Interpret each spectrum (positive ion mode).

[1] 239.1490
89.060   100 <C4H9O2+>
133.086   48 <C6H13O3+>
195.123   45 <C8H19O5+>
73.029   30 <C3H5O2+>
177.112   8 <C8H17O4+>
151.097   7 <C6H15O4+>
239.149   7 <precursor>
87.044   6 <C4H7O2+>
84.960   4
196.126   4
90.063   4
100.112   4
184.109   3
202.925   3
118.864   3
88.903   3
57.070   3
139.177   3
134.957   3
55.923   3
113.902   3
59.940   3
72.081   3
50.975   2
What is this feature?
The ion is C10H23O6+. Class: Organooxygen compounds. Possibly formed in the source. Elutes at 3 s.

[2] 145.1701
100.112   100 <C6H14N+>
122.019   28
99.044   12
101.115   7
72.081   7 <C4H10N+>
84.960   7
121.966   6
71.049   4
127.039   3
58.066   3
128.143   2
55.055   2
85.028   2
128.019   2
104.009   2
145.170   2 <precursor>
118.968   2
123.965   2
103.955   1
98.987   1
100.076   1
74.097   1
72.937   1
62.929   1
87.044   1
98.096   1
55.935   1
117.995   1
86.096   1
81.034   1
116.997   1
What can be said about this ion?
Likely formula C8H20N2 ([M+H]+, ion C8H21N2+). Class: Organonitrogen compounds. Elutes at 4 s.

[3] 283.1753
89.060   100 <C4H9O2+>
133.086   63 <C6H13O3+>
239.149   49 <C10H23O6+>
73.029   29
87.044   17 <C4H7O2+>
80.948   10
177.113   10 <C8H17O4+>
188.042   5
50.996   5
54.986   4
57.043   4
53.983   4
55.086   4
What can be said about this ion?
Tentative: Hexaethylene glycol (C12H26O7, [M+H]+), OCCOCCOCCOCCOCCOCCO, or a close isomer. Elutes at 7 s.

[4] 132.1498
132.150   100 <precursor>
115.123   99 <C6H15N2+>
98.096   92
58.066   57 <C3H8N+>
75.092   14 <C3H11N2+>
116.126   7
99.100   5
86.096   4 <C5H12N+>
72.937   4
70.065   4
113.964   3
122.020   3
106.992   3
97.008   2
59.069   2
72.081   2
99.003   2
125.003   1
87.044   1
Annotation?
The ion is C6H18N3+. Elutes at 31 s.

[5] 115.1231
98.096   100 <C6H12N+>
115.123   31 <precursor>
71.029   29
72.081   22 <C4H10N+>
70.065   18 <C4H8N+>
55.935   16
58.066   10 <C3H8N+>
74.938   9
72.028   9
69.070   6 <C5H9+>
91.999   6
100.112   5
99.100   5
62.024   5
55.055   5 <C4H7+>
92.999   5
91.057   4
56.965   4
69.034   4
75.936   4
87.044   3
72.937   3
92.948   3
87.092   3
97.065   3
71.049   3
67.029   3
74.097   2
93.946   2
74.060   2
75.026   2
100.024   2
88.968   2
63.023   2
81.070   2
97.028   2
Annotation?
Likely formula C6H14N2 ([M+H]+, ion C6H15N2+). Elutes at 32 s.
Candidates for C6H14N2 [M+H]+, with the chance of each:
  0.06 1,2-Cyclohexanediamine, NC1CCCCC1N
  0.04 2-Piperidinemethanamine, NCC1CCCCN1
  0.03 2,5-dimethylpiperazine, CC1CNC(C)CN1
  0.87 other

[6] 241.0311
151.984   100 <C3H6NO2S2+>
120.012   78 <C3H6NO2S+>
122.027   44 <C3H8NO2S+>
74.024   39 <C2H4NO2+>
241.031   31 <precursor>
74.006   11 <C2H4NS+>
195.026   9 <C5H11N2O2S2+>
153.999   9 <C3H8NO2S2+>
177.999   7 <C5H8NO2S2+>
153.979   5
152.988   4
88.039   3 <C3H6NO2+>
121.015   2
92.016   2 <C2H6NOS+>
136.973   2 <C3H5O2S2+>
224.004   1 <C6H10NO4S2+>
123.031   1
73.029   1 <C3H5O2+>
152.982   1
205.994   1 <C6H8NO3S2+>
Best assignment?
Level 2: Cystine | C6H12N2O4S2 | [M+H]+ | NC(CSSCC(N)C(=O)O)C(=O)O. Elutes at 38 s.

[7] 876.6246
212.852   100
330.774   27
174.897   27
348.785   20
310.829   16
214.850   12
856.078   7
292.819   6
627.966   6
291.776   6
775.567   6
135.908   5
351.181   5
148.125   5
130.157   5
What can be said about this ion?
Unassigned. Elutes at 39 s.

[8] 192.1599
192.160   100 <precursor>
174.149   79 <C9H20NO2+>
98.096   22 <C6H12N+>
156.138   21 <C9H18NO+>
135.044   16
116.107   12 <C6H14NO+>
170.914   11
188.925   11
175.152   10
58.066   10
59.050   7 <C3H7O+>
133.065   6
114.092   4 <C6H12NO+>
87.044   4
107.960   3
146.045   3
185.147   3
138.128   2 <C9H16N+>
88.039   2
157.142   2
105.070   2
81.070   2 <C6H9+>
96.081   2 <C6H10N+>
60.081   2
99.100   2
151.950   2
55.055   1
69.070   1
134.118   1
56.050   1
70.065   1
73.029   1
91.887   1
117.110   1
86.060   1
83.086   1
Annotation?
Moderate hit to Triisopropanolamine, CC(O)CN(CC(C)O)CC(C)O; C9H21NO3 as [M+H]+. The formula is firmer than the structure. Elutes at 44 s.

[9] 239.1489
89.060   100 <C4H9O2+>
133.086   40 <C6H13O3+>
195.123   13 <C8H19O5+>
73.029   8 <C3H5O2+>
142.948   7
90.063   6
239.149   6 <precursor>
105.033   4 <C7H5O+>
177.112   4 <C8H17O4+>
151.097   3
185.901   3
123.072   2
216.951   2
134.089   2
55.935   2
196.185   2
190.181   2
148.013   2
Best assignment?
The ion is C10H23O6+. Possibly formed in the source. Elutes at 154 s.

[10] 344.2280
89.060   100 <C4H9O2+>
133.086   74 <C6H13O3+>
327.201   26 <C14H31O8+>
177.113   14 <C8H17O4+>
87.044   6 <C4H7O2+>
163.004   5
57.891   4
216.189   4
100.119   4
86.048   4
53.039   3
What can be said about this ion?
C14H30O8, seen as [M+NH4]+; assigned to heptaethylene glycol, OCCOCCOCCOCCOCCOCCOCCO. Elutes at 174 s.
Candidates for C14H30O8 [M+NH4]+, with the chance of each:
  0.95 heptaethylene glycol, OCCOCCOCCOCCOCCOCCOCCO
  0.05 other

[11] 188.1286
111.081   100 <C7H11O+>
125.096   90 <C8H13O+>
153.091   45 <C9H13O2+>
93.070   25 <C7H9+>
170.118   24 <C9H16NO2+>
83.086   20 <C6H11+>
171.101   17 <C9H15O3+>
69.070   16 <C5H9+>
55.055   16 <C4H7+>
107.085   14 <C8H11+>
121.966   10
124.112   10
97.101   9 <C7H13+>
95.086   8 <C7H11+>
166.988   8
71.049   8 <C4H7O+>
100.112   7
114.146   7
69.080   7
96.088   6
What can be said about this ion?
The ion is C9H18NO3+. Class: Lactones. Elutes at 203 s.

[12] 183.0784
98.984   100 <H4O4P+>
127.016   41 <C2H8O4P+>
155.047   14 <C4H12O4P+>
113.964   10
141.959   3
131.974   2
183.078   2 <precursor>
84.960   2
72.937   1
159.969   1
Identity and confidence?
C6H15O4P, seen as [M+H]+; assigned to Triethyl phosphate, CCOP(=O)(OCC)OCC. Elutes at 243 s.
Candidates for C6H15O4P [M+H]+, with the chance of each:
  0.97 Triethyl phosphate, CCOP(=O)(OCC)OCC
  0.03 other

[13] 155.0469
98.984   100 <H4O4P+>
105.073   54
113.964   17
133.105   16
127.016   9 <C2H8O4P+>
87.062   8
72.937   7
77.042   5
109.101   4
115.094   4
113.107   3
95.085   3
93.037   3
131.951   3
75.026   3
90.948   3
67.055   2
131.975   2
58.066   2
91.888   2
85.946   2
121.068   2
114.055   2
59.032   2
97.065   1
81.070   1
95.049   1
67.935   1
83.930   1
110.060   1
62.990   1
126.972   1
52.948   1
Best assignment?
The ion is C4H12O4P+. Possibly formed in the source. Elutes at 243 s.

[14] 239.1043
98.984   100 <H4O4P+>
127.016   86 <C2H8O4P+>
155.047   82 <C4H12O4P+>
89.060   28 <C4H9O2+>
133.086   14
73.029   8 <C3H5O2+>
195.123   7
100.112   5
222.147   4
90.977   3
167.154   3
230.878   2
163.112   2
85.065   2
87.044   2
105.034   2
98.859   2
77.050   2
118.010   2
76.978   2
Best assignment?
Likely formula C9H19O5P ([M+H]+, ion C9H20O5P+). Elutes at 263 s.
Candidates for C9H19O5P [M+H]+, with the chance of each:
  0.13 CCOP(=O)(OCC)OCC=C(C)CO (in silico)
  0.87 other

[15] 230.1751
212.165   100 <C12H22NO2+>
149.133   24 <C11H17+>
166.159   23 <C11H20N+>
213.168   16
194.155   15 <C12H20NO+>
83.086   10 <C6H11+>
167.143   9 <C11H19O+>
93.070   9 <C7H9+>
107.086   9 <C8H11+>
97.065   8 <C6H9O+>
81.070   8 <C6H9+>
69.070   7 <C5H9+>
184.170   7 <C11H22NO+>
111.081   6 <C7H11O+>
121.101   5 <C9H13+>
159.117   5 <C12H15+>
95.086   5 <C7H11+>
125.096   4
109.101   4
114.092   4
150.136   4
57.070   3
55.055   3
167.163   3
75.010   3
74.052   3
76.967   3
80.054   3
57.034   2
98.087   2
146.059   2
62.906   2
Best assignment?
Likely formula C12H23NO3 ([M+H]+, ion C12H24NO3+). Elutes at 269 s.
Candidates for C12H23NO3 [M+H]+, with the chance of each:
  0.21 12-amino-12-oxododecanoic acid, NC(=O)CCCCCCCCCCC(=O)O (in silico)
  0.79 other

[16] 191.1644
59.050   100 <C3H7O+>
57.070   20 <C4H9+>
128.019   20
110.009   7
60.053   3
87.044   3
146.030   3
107.960   2
82.014   2
129.020   2
117.070   1
100.024   1
151.035   1
139.983   1
58.074   1
167.977   1
133.065   1
What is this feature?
Likely formula C10H22O3 ([M+H]+, ion C10H23O3+). Elutes at 280 s.
Candidates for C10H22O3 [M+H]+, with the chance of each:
  0.27 1-(1-butoxypropan-2-yloxy)propan-2-ol, CCCCOCC(C)OCC(C)O
  0.05 2-(2-butoxypropoxy)propan-1-ol, CCCCOC(C)COC(C)CO
  0.03 3-(3-butoxypropoxy)propan-1-ol, CCCCOCCCOCCCO (in silico)
  0.03 1-(2-butoxypropoxy)propan-2-ol, CCCCOC(C)COCC(C)O
  0.62 other

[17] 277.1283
157.050   100 <C7H9O4+>
133.050   14 <C5H9O4+>
129.018   13 <C5H5O4+>
158.053   10
80.948   9
164.930   6
139.003   5
105.018   5 <C3H5O4+>
115.039   3 <C5H7O3+>
157.014   2
203.092   2 <C9H15O5+>
149.024   2
90.977   2
87.008   2
64.978   1
75.886   1
82.945   1
183.048   1
97.065   1
95.049   1
Best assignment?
[M+H]+ of Triethyl citrate (C12H20O7); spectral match. C(C(=O)OCC)C(O)(CC(=O)OCC)C(=O)OCC. Elutes at 282 s.

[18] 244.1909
226.180   100 <C13H24NO2+>
180.175   32 <C12H22N+>
227.183   17
163.148   17 <C12H19+>
208.170   17 <C13H22NO+>
81.070   11 <C6H9+>
83.086   9 <C6H11+>
95.086   9 <C7H11+>
107.086   8 <C8H11+>
181.159   7 <C12H21O+>
121.101   6 <C9H13+>
198.186   6 <C12H24NO+>
97.101   5 <C7H13+>
173.133   5 <C13H17+>
111.081   4
67.055   4
181.178   4
93.070   4
69.070   3
124.112   3
55.055   3
97.065   3
57.070   3
209.173   3
100.076   2
138.128   2
114.092   2
135.117   2
164.151   2
190.159   2
109.101   2
123.117   2
110.096   2
125.096   2
131.086   2
79.054   2
What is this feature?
Likely formula C13H25NO3 ([M+H]+, ion C13H26NO3+). Elutes at 287 s.
Candidates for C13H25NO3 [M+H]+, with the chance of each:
  0.21 13-amino-13-oxotridecanoic acid, NC(=O)CCCCCCCCCCCC(=O)O (in silico)
  0.79 other

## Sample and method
Mass spectrometer: Q Exactive
Study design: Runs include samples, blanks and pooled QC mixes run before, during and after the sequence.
Dataset: Laboratory UC Berkeley Metabolomics
